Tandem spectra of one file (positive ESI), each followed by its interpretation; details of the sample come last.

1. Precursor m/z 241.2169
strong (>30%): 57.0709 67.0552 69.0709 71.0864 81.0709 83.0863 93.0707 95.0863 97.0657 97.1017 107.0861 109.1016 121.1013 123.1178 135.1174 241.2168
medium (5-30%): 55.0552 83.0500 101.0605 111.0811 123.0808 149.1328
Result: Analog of FA 16:1; mass difference -14.0157, -CH2. So [M+H]+ of C15H28O2. Likely change: one CH2 fewer (demethylated form or lower homolog). The formula is firmer than the structure. Retention time: 1053 s.
Assigned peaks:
55.0552 = C4H7+
57.0709 = C4H9+
67.0552 = C5H7+
69.0709 = C5H9+
71.0864 = C5H11+
81.0709 = C6H9+
83.0500 = C5H7O+
83.0863 = C6H11+
93.0707 = C7H9+
95.0863 = C7H11+
97.0657 = C6H9O+
97.1017 = C7H13+
107.0861 = C8H11+
109.1016 = C8H13+
111.0811 = C7H11O+
121.1013 = C9H13+
123.1178 = C9H15+
241.2168 = C15H29O2+ precursor

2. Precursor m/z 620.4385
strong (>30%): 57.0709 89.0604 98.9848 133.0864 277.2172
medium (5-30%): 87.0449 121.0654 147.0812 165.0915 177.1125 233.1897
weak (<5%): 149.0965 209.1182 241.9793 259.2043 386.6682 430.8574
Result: Level 3: related to the [M+NH4]+ ion of Nonoxynol-9, CCCCCCCCCc1ccc(OCCOCCOCCOCCOCCOCCOCCOCCOCCO)cc1, with -CH2 (-14.0157 Da). That gives C32H58O10 ([M+NH4]+). Reads as one CH2 fewer (demethylated form or lower homolog). The formula is firmer than the structure. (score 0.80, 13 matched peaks). Retention time: 1045 s.
Assigned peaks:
57.0709 = C4H9+
87.0449 = C4H7O2+
89.0604 = C4H9O2+
121.0654 = C8H9O+
133.0864 = C6H13O3+
147.0812 = C10H11O+
149.0965 = C10H13O+
165.0915 = C10H13O2+
177.1125 = C8H17O4+
209.1182 = C12H17O3+
277.2172 = C18H29O2+

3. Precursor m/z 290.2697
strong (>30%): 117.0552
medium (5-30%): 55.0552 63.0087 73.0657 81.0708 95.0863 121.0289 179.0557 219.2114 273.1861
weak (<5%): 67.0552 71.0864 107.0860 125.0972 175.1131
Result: Ion C16H36NO3+, likely [M+NH4]+ of C16H32O3; structure open. Retention time: 1043 s.
Assigned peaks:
55.0552 = C4H7+
63.0087 = CH3O3+
73.0657 = C4H9O+
81.0708 = C6H9+
95.0863 = C7H11+
117.0552 = C5H9O3+
219.2114 = C16H27+ (H9NO3 lost)

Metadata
Organism or sample type: Mus musculus
Mass spectrometer: Q-Exactive
Study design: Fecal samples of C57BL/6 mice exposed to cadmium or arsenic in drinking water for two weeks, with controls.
Time: 2 weeks exposure
Method: nanoLC Q-Exactive positive DDA
Medium: drinking water
Strain: C57BL/6
Material: feces
Dataset: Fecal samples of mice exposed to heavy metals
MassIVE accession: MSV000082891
